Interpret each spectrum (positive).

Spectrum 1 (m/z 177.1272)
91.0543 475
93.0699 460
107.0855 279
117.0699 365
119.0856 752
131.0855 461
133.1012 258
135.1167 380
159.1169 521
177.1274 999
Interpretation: Ion formula C12H17O+; adduct and structure open. (p = 1.00). Retention 4.8 min.
Peak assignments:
91.0543 = C7H7+
93.0699 = C7H9+
107.0855 = C8H11+
117.0699 = C9H9+
119.0856 = C9H11+
131.0855 = C10H11+
135.1167 = C10H15+
159.1169 = C12H15+
177.1274 = precursor

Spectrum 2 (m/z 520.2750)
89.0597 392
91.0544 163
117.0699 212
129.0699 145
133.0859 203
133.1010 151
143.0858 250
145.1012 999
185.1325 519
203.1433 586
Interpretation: Ion C24H42NO11+, likely [M+NH4]+ of C24H38O11; structure open. (p = 0.93). Retention 4.9 min.
Peak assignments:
89.0597 = C4H9O2+
91.0544 = C7H7+
117.0699 = C9H9+
129.0699 = C10H9+
143.0858 = C11H11+
145.1012 = C11H13+
185.1325 = C14H17+
203.1433 = C14H19O+

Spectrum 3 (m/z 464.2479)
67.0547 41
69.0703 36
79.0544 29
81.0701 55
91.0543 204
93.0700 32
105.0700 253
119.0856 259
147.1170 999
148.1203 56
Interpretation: Ion C21H38NO10+, likely [M+NH4]+ of C21H34O10; structure open. (p = 0.95). Retention 5.2 min.
Peak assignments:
67.0547 = C5H7+
81.0701 = C6H9+
91.0543 = C7H7+
105.0700 = C8H9+
119.0856 = C9H11+
147.1170 = C11H15+

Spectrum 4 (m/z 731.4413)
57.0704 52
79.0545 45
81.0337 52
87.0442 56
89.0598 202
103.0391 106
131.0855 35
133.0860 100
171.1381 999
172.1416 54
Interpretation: Ion formula C34H67O16+; adduct and structure open. (p = 0.94). Retention 5.4 min.
Peak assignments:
57.0704 = C4H9+
79.0545 = C6H7+
81.0337 = C5H5O+
87.0442 = C4H7O2+
89.0598 = C4H9O2+
103.0391 = C4H7O3+
171.1381 = C10H19O2+

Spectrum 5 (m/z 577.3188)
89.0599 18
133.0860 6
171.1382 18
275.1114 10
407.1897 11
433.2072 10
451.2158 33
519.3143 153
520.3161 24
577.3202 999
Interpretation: Ion C26H50NaO12+, likely [M+Na]+ of C26H50O12; structure open. (p = 0.99). Retention 5.3 min.
Structure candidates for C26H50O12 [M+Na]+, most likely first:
CCCCCCCC(=O)OCCOCCOCCOCCOCCOCCOCCOCCOCC(=O)O, p=34%
CCCCC(CC)C(=O)OCCOCCOCCOCCOCCOCCOCCOCCOCC(=O)O, p=28%
none of these, p=38%
Peak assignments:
89.0599 = C4H9O2+
171.1382 = C10H19O2+
275.1114 = C10H20NaO7+
407.1897 = C16H32NaO10+
519.3143 = C24H48NaO10+
577.3202 = precursor

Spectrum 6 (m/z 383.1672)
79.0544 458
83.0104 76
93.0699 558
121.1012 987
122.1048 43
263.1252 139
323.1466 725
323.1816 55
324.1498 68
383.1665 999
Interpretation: Ion C17H28NaO8+, likely [M+Na]+ of C17H28O8; structure open. (p = 0.96). Retention 4.9 min.
Structure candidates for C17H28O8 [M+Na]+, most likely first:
4,6,8-triacetyloxynonan-2-yl acetate, CC(=O)OC(C)CC(CC(CC(C)OC(C)=O)OC(C)=O)OC(C)=O, p=6%
[(2R,3R,4R,5S)-3,4,5-triacetyloxynonan-2-yl] acetate, CCCCC(OC(C)=O)C(OC(C)=O)C(OC(C)=O)C(C)OC(C)=O, p=4%
none of these, p=90%
Peak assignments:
79.0544 = C6H7+
83.0104 = C2H4NaO2+
93.0699 = C7H9+
121.1012 = C9H13+
263.1252 = C13H20NaO4+
323.1466 = C15H24NaO6+
383.1665 = precursor

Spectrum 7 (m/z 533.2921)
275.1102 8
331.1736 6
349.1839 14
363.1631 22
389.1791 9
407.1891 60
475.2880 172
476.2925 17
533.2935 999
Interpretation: Ion C24H46NaO11+, likely [M+Na]+ of C24H46O11; structure open. (p = 0.98). Retention 5.3 min.
Structure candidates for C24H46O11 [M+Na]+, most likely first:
CCCCCCCC(=O)OCCOCCOCCOCCOCCOCCOCCOCC(=O)O, p=42%
CCCCC(CC)C(=O)OCCOCCOCCOCCOCCOCCOCCOCC(=O)O, p=28%
none of these, p=30%
Peak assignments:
275.1102 = C10H20NaO7+
349.1839 = C14H30NaO8+
363.1631 = C14H28NaO9+
389.1791 = C16H30NaO9+
407.1891 = C16H32NaO10+
475.2880 = C22H44NaO9+
533.2935 = precursor

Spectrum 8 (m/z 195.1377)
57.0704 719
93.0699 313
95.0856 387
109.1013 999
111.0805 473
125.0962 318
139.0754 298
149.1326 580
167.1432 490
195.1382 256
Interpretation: Ion formula C12H19O2+; adduct and structure open. (p = 1.00). Retention 4.8 min.
Peak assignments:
57.0704 = C4H9+
93.0699 = C7H9+
95.0856 = C7H11+
109.1013 = C8H13+
111.0805 = C7H11O+
125.0962 = C8H13O+
139.0754 = C8H11O2+
149.1326 = C11H17+
167.1432 = C11H19O+
195.1382 = precursor

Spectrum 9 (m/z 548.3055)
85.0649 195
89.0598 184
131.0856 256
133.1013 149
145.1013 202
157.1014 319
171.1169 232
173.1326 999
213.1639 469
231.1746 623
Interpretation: Ion C26H46NO11+, likely [M+NH4]+ of C26H42O11; structure open. (p = 0.95). Retention 5.5 min.
Peak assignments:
85.0649 = C5H9O+
89.0598 = C4H9O2+
131.0856 = C10H11+
145.1013 = C11H13+
157.1014 = C12H13+
171.1169 = C13H15+
173.1326 = C13H17+
213.1639 = C16H21+
231.1746 = C16H23O+

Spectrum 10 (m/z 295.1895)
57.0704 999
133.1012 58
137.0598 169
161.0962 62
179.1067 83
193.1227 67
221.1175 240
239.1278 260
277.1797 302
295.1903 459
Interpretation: Ion formula C17H27O4+; adduct and structure open. (p = 1.00). Retention 5.2 min.
Peak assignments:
57.0704 = C4H9+
137.0598 = C8H9O2+
161.0962 = C11H13O+
179.1067 = C11H15O2+
193.1227 = C12H17O2+
221.1175 = C13H17O3+
239.1278 = C13H19O4+
277.1797 = C17H25O3+
295.1903 = precursor

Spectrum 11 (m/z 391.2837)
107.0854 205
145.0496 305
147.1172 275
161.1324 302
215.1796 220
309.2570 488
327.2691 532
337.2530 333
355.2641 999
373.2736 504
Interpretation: Ion C24H39O4+, likely [M+H]+ of C24H38O4; structure open. Likely class: Steroids and steroid derivatives. (p = 0.92). Retention 5.2 min.
Structure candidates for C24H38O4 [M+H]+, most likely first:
12-Ketolithocholic acid, CC(CCC(=O)O)C1CCC2C3CCC4CC(O)CCC4(C)C3CC(=O)C12C, p=20%
3beta-Hydroxy-11-oxo-5beta-cholan-24-oic Acid, CC(CCC(=O)O)C1CCC2C3CCC4CC(O)CCC4(C)C3C(=O)CC12C, p=6%
3a,7k-chenodeoxy-cholic-acid, CC(CCC(=O)O)C1CCC2C3C(=O)CC4CC(O)CCC4(C)C3CCC12C, p=6%
7beta-Hydroxy-12-oxo-5beta-cholan-24-oic Acid, CC(CCC(=O)O)C1CCC2C3C(O)CC4CCCCC4(C)C3CC(=O)C12C, p=3%
none of these, p=65%
Peak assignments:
107.0854 = C8H11+
145.0496 = C6H9O4+
147.1172 = C11H15+
161.1324 = C12H17+
215.1796 = C16H23+
309.2570 = C23H33+
327.2691 = C23H35O+
337.2530 = C24H33O+
355.2641 = C24H35O2+
373.2736 = C24H37O3+

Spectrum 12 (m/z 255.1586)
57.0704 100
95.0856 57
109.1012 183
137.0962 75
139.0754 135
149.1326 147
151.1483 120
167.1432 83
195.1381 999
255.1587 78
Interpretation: Ion formula C14H23O4+; adduct and structure open. (p = 0.99). Retention 4.8 min.
Peak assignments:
57.0704 = C4H9+
95.0856 = C7H11+
109.1012 = C8H13+
137.0962 = C9H13O+
139.0754 = C8H11O2+
149.1326 = C11H17+
151.1483 = C11H19+
167.1432 = C11H19O+
195.1381 = C12H19O2+
255.1587 = precursor

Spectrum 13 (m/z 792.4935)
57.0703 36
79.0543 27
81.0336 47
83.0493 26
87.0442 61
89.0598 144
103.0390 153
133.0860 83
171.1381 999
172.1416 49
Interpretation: Ion C36H74NO17+, likely [M+NH4]+ of C36H70O17; structure open. (p = 0.94). Retention 5.4 min.
Peak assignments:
81.0336 = C5H5O+
87.0442 = C4H7O2+
89.0598 = C4H9O2+
103.0390 = C4H7O3+
171.1381 = C10H19O2+

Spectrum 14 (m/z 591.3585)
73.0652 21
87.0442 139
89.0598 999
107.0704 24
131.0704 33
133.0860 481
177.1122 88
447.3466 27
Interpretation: [M+H]+, C26H54O14, OCCOCCOCCOCCOCCOCCOCCOCCOCCOCCOCCOCCOCCO, HO-PEG13-OH [level 2]. Retention 5.3 min.
Peak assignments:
87.0442 = C4H7O2+
89.0598 = C4H9O2+ from *CCOCCO
131.0704 = C6H11O3+

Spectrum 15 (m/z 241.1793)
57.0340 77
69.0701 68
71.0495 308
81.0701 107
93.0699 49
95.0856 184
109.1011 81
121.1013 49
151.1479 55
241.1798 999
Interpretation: Ion formula C14H25O3+; adduct and structure open. (p = 0.99). Retention 5.0 min.
Peak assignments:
57.0340 = C3H5O+
69.0701 = C5H9+
71.0495 = C4H7O+
81.0701 = C6H9+
93.0699 = C7H9+
95.0856 = C7H11+
109.1011 = C8H13+
121.1013 = C9H13+
151.1479 = C11H19+
241.1798 = precursor

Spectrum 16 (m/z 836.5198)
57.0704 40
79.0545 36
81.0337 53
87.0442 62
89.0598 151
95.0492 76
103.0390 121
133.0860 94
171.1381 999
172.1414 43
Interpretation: Ion C38H78NO18+, likely [M+NH4]+ of C38H74O18; structure open. (p = 0.91). Retention 5.4 min.
Structure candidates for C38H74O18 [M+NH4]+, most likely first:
CCCCCCCC(=O)OCCOCCOCCOCCOCCOCCOCCOCCOCCOCCOCCOCCOCCOCCOCC(=O)O (in silico), p=9%
CC(C)(C)OC(=O)COCCOCCOCCOCCOCCOCCOCCOCCOCCOCCOCCOCCOCCOCC(=O)OC(C)(C)C, p=4%
CCCCC(CC)C(=O)OCCOCCOCCOCCOCCOCCOCCOCCOCCOCCOCCOCCOCCOCCOCC(=O)O (in silico), p=3%
none of these, p=84%
Peak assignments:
81.0337 = C5H5O+
87.0442 = C4H7O2+
89.0598 = C4H9O2+
95.0492 = C6H7O+
103.0390 = C4H7O3+
171.1381 = C10H19O2+

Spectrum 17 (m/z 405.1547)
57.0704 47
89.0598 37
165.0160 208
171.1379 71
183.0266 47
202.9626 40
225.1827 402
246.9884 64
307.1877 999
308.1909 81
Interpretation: Ion C16H30NaO8S+, likely [M+Na]+ of C16H30O8S; structure open. (p = 0.97). Retention 5.4 min.
Structure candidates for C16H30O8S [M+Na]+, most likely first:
4-(2-decoxyethoxy)-4-oxo-3-sulfobutanoic acid, CCCCCCCCCCOCCOC(=O)C(CC(=O)O)S(=O)(=O)O, p=24%
CCCCCCCCCCOCCOC(=O)CC(C(=O)O)S(=O)(=O)O (in silico), p=13%
none of these, p=63%
Peak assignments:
57.0704 = C4H9+
171.1379 = C10H19O2+
202.9626 = C4H4NaO6S+
225.1827 = C12H26NaO2+
246.9884 = C6H8NaO7S+
307.1877 = C16H28NaO4+

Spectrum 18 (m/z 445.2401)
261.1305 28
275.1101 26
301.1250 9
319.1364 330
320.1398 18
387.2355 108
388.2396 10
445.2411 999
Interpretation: Ion C20H38NaO9+, likely [M+Na]+ of C20H38O9; structure open. Likely class: Carboxylic acids and derivatives. (p = 0.99). Retention 5.3 min.
Structure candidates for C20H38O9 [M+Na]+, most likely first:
CCCCCCCC(=O)OCCOCCOCCOCCOCCOCC(=O)O, p=45%
CCCCC(CC)C(=O)OCCOCCOCCOCCOCCOCC(=O)O, p=26%
none of these, p=29%
Peak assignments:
261.1305 = C10H22NaO6+
275.1101 = C10H20NaO7+
319.1364 = C12H24NaO8+
387.2355 = C18H36NaO7+
445.2411 = precursor

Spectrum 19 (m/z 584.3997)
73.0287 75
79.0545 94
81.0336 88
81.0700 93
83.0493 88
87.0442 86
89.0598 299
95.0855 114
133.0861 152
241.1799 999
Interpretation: Ion C28H58NO11+, likely [M+NH4]+ of C28H54O11; structure open. (p = 0.94). Retention 5.0 min.
Peak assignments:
73.0287 = C3H5O2+
79.0545 = C6H7+
81.0336 = C5H5O+
81.0700 = C6H9+
83.0493 = C5H7O+
87.0442 = C4H7O2+
89.0598 = C4H9O2+
95.0855 = C7H11+
241.1799 = C14H25O3+

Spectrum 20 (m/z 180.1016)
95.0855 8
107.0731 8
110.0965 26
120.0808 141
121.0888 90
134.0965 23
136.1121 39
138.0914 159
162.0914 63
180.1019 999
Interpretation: Ion formula C10H14NO2+; adduct and structure open. (p = 0.99). Retention 5.1 min.
Peak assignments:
95.0855 = C7H11+
110.0965 = C7H12N+
120.0808 = C8H10N+
121.0888 = C8H11N+•
134.0965 = C9H12N+
136.1121 = C9H14N+
138.0914 = C8H12NO+
162.0914 = C10H12NO+
180.1019 = precursor

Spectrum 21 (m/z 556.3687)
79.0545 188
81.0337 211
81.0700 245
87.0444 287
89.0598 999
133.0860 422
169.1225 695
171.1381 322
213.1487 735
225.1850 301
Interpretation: Ion C26H54NO11+, likely [M+NH4]+ of C26H50O11; structure open. (p = 0.90). Retention 4.9 min.
Structure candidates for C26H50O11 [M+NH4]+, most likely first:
C=CCCCCCC(=O)OCCOCCOCCOCCOCCOCCOCCOCCOCCO (in silico), p=10%
none of these, p=90%
Peak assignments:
79.0545 = C6H7+
81.0337 = C5H5O+
81.0700 = C6H9+
87.0444 = C4H7O2+
89.0598 = C4H9O2+
169.1225 = C10H17O2+
171.1381 = C10H19O2+
213.1487 = C12H21O3+
225.1850 = C14H25O2+

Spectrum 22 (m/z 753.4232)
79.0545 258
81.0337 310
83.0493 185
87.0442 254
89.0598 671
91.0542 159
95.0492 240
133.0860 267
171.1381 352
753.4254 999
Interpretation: Ion C34H66NaO16+, likely [M+Na]+ of C34H66O16; structure open. This ion alone may not settle the call. (p = 0.92). Retention 5.4 min.
Peak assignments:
79.0545 = C6H7+
81.0337 = C5H5O+
83.0493 = C5H7O+
87.0442 = C4H7O2+
89.0598 = C4H9O2+
91.0542 = C7H7+
95.0492 = C6H7O+
171.1381 = C10H19O2+
753.4254 = precursor

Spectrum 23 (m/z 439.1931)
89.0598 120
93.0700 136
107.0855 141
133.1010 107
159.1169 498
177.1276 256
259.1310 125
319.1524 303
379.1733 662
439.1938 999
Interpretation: Ion C20H32NaO9+, likely [M+Na]+ of C20H32O9; structure open. Likely class: Carboxylic acids and derivatives. (p = 0.96). Retention 5.1 min.
Peak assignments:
89.0598 = C4H9O2+
93.0700 = C7H9+
107.0855 = C8H11+
159.1169 = C12H15+
177.1276 = C12H17O+
259.1310 = C14H20NaO3+
319.1524 = C16H24NaO5+
379.1733 = C18H28NaO7+
439.1938 = precursor

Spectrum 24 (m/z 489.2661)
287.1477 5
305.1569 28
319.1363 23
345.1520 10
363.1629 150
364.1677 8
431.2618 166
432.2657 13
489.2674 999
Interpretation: Ion C22H42NaO10+, likely [M+Na]+ of C22H42O10; structure open. (p = 0.99). Retention 5.3 min.
Structure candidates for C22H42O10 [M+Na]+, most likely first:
CCCCCCCC(=O)OCCOCCOCCOCCOCCOCCOCC(=O)O, p=43%
CCCCC(CC)C(=O)OCCOCCOCCOCCOCCOCCOCC(=O)O, p=28%
none of these, p=29%
Peak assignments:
305.1569 = C12H26NaO7+
319.1363 = C12H24NaO8+
345.1520 = C14H26NaO8+
363.1629 = C14H28NaO9+
431.2618 = C20H40NaO8+
489.2674 = precursor

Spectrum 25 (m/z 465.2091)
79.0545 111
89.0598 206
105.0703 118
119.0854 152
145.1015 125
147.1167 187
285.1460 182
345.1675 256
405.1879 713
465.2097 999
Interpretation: Ion C22H34NaO9+, likely [M+Na]+ of C22H34O9; structure open. (p = 0.95). Retention 5.0 min.
Peak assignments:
79.0545 = C6H7+
89.0598 = C4H9O2+
105.0703 = C8H9+
119.0854 = C9H11+
145.1015 = C11H13+
147.1167 = C11H15+
285.1460 = C16H22NaO3+
345.1675 = C18H26NaO5+
405.1879 = C20H30NaO7+
465.2097 = precursor

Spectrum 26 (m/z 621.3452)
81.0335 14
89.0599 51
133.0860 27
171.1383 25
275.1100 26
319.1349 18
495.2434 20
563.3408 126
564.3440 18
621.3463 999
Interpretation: Ion C28H54NaO13+, likely [M+Na]+ of C28H54O13; structure open. (p = 0.97). Retention 5.3 min.
Structure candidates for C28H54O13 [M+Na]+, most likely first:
CCCCCCCC(=O)OCCOCCOCCOCCOCCOCCOCCOCCOCCOCC(=O)O, p=28%
CCCCC(CC)C(=O)OCCOCCOCCOCCOCCOCCOCCOCCOCCOCC(=O)O, p=18%
none of these, p=54%
Peak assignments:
81.0335 = C5H5O+
89.0599 = C4H9O2+
171.1383 = C10H19O2+
275.1100 = C10H20NaO7+
621.3463 = precursor

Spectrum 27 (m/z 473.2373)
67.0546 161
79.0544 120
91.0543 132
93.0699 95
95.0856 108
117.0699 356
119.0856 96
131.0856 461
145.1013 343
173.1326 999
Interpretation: Ion formula C23H37O10+; adduct and structure open. (p = 0.99). Retention 5.4 min.
Peak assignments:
67.0546 = C5H7+
79.0544 = C6H7+
91.0543 = C7H7+
93.0699 = C7H9+
95.0856 = C7H11+
117.0699 = C9H9+
119.0856 = C9H11+
131.0856 = C10H11+
145.1013 = C11H13+
173.1326 = C13H17+

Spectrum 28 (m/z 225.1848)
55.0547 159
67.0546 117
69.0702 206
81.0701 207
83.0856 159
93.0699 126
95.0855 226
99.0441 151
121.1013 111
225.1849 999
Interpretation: Ion formula C14H25O2+; adduct and structure open. (p = 1.00). Retention 5.0 min.
Peak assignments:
55.0547 = C4H7+
67.0546 = C5H7+
69.0702 = C5H9+
81.0701 = C6H9+
83.0856 = C6H11+
93.0699 = C7H9+
95.0855 = C7H11+
99.0441 = C5H7O2+
121.1013 = C9H13+
225.1849 = precursor

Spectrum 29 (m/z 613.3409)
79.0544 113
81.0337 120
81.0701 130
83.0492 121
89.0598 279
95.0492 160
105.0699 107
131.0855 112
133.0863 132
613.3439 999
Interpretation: HO-PEG13-OH, OCCOCCOCCOCCOCCOCCOCCOCCOCCOCCOCCOCCOCCO; C26H54O14, [M+Na]+. No standard was run. This ion alone may not settle the call. (p = 0.90). Retention 5.3 min.
Peak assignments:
79.0544 = C6H7+
81.0337 = C5H5O+
81.0701 = C6H9+
83.0492 = C5H7O+
89.0598 = C4H9O2+ from *CCOCCO
95.0492 = C6H7O+
105.0699 = C8H9+
131.0855 = C10H11+
613.3439 = precursor

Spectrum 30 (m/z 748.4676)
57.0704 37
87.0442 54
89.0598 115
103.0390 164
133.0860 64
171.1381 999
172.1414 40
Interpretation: Ion C34H70NO16+, likely [M+NH4]+ of C34H66O16; structure open. Likely class: Carboxylic acids and derivatives. (p = 0.99). Retention 5.4 min.
Structure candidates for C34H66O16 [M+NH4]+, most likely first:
CCCCCCCC(=O)OCCOCCOCCOCCOCCOCCOCCOCCOCCOCCOCCOCCOCC(=O)O, p=46%
none of these, p=54%
Peak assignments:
87.0442 = C4H7O2+
89.0598 = C4H9O2+
103.0390 = C4H7O3+
171.1381 = C10H19O2+

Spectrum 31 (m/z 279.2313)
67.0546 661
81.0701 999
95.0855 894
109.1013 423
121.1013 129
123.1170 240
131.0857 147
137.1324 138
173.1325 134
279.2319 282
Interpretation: Ion formula C18H31O2+; adduct and structure open. Likely class: Fatty Acyls. (p = 1.00). Retention 4.8 min.
Peak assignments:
67.0546 = C5H7+
81.0701 = C6H9+
95.0855 = C7H11+
109.1013 = C8H13+
121.1013 = C9H13+
123.1170 = C9H15+
131.0857 = C10H11+
137.1324 = C10H17+
279.2319 = precursor

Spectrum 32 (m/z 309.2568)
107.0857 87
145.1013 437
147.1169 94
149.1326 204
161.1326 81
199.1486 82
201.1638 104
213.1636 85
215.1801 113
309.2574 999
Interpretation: Ion formula C23H33+; adduct and structure open. May be an in-source fragment. (p = 0.95). Retention 5.4 min.
Peak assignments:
107.0857 = C8H11+
145.1013 = C11H13+
147.1169 = C11H15+
149.1326 = C11H17+
161.1326 = C12H17+
199.1486 = C15H19+
201.1638 = C15H21+
213.1636 = C16H21+
215.1801 = C16H23+
309.2574 = precursor

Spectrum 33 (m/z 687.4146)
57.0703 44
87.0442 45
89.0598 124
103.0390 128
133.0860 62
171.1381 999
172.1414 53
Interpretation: Ion formula C32H63O15+; adduct and structure open. (p = 0.96). Retention 5.4 min.
Peak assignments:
57.0703 = C4H9+
87.0442 = C4H7O2+
89.0598 = C4H9O2+
103.0390 = C4H7O3+
171.1381 = C10H19O2+

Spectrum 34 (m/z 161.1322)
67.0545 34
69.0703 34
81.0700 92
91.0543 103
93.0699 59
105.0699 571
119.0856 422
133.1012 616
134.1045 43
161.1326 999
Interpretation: Ion formula C12H17+; adduct and structure open. (p = 0.99). Retention 5.0 min.
Peak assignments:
67.0545 = C5H7+
69.0703 = C5H9+
81.0700 = C6H9+
91.0543 = C7H7+
93.0699 = C7H9+
105.0699 = C8H9+
119.0856 = C9H11+
161.1326 = precursor

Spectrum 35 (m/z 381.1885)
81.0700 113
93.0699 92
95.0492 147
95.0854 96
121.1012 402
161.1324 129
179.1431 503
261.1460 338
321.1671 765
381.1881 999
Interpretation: Ion C18H30NaO7+, likely [M+Na]+ of C18H30O7; structure open. (p = 0.95). Retention 5.4 min.
Peak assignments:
81.0700 = C6H9+
93.0699 = C7H9+
95.0492 = C6H7O+
95.0854 = C7H11+
121.1012 = C9H13+
161.1324 = C12H17+
179.1431 = C12H19O+
261.1460 = C14H22NaO3+
321.1671 = C16H26NaO5+
381.1881 = precursor

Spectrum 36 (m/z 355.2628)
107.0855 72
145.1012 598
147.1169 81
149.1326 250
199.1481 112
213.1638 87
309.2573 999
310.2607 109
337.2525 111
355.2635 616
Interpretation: Ion formula C24H35O2+; adduct and structure open. (p = 1.00). Retention 5.4 min.
Peak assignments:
107.0855 = C8H11+
145.1012 = C11H13+
147.1169 = C11H15+
149.1326 = C11H17+
199.1481 = C15H19+
213.1638 = C16H21+
309.2573 = C23H33+
337.2525 = C24H33O+
355.2635 = precursor

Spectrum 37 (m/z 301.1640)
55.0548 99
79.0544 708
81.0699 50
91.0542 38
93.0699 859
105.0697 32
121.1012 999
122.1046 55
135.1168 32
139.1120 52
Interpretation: Ion C15H25O6+, likely [M+H]+ of C15H24O6; structure open. (p = 0.90). Retention 4.9 min.
Peak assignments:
55.0548 = C4H7+
79.0544 = C6H7+
81.0699 = C6H9+
93.0699 = C7H9+
121.1012 = C9H13+
139.1120 = C9H15O+

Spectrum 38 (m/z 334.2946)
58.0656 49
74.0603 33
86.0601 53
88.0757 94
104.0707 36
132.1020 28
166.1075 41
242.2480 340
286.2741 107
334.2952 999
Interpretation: Ion formula C18H40NO4+; adduct and structure open. (p = 0.99). Retention 5.1 min.
Peak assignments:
58.0656 = C3H8N+
74.0603 = C3H8NO+
86.0601 = C4H8NO+
88.0757 = C4H10NO+
104.0707 = C4H10NO2+
132.1020 = C6H14NO2+
166.1075 = C6H16NO4+
242.2480 = C15H32NO+
286.2741 = C17H36NO2+
334.2952 = precursor

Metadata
Organism: Homo sapiens
Mass spectrometer: Q Exactive
Extract: 100% water
Method: C18 RP-UHPLC Q Exactive positive
Material: feces
Swab type: S1
Title: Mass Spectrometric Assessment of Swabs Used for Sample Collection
Tags: Swab, metabolomics, GNPS, feces
Accession: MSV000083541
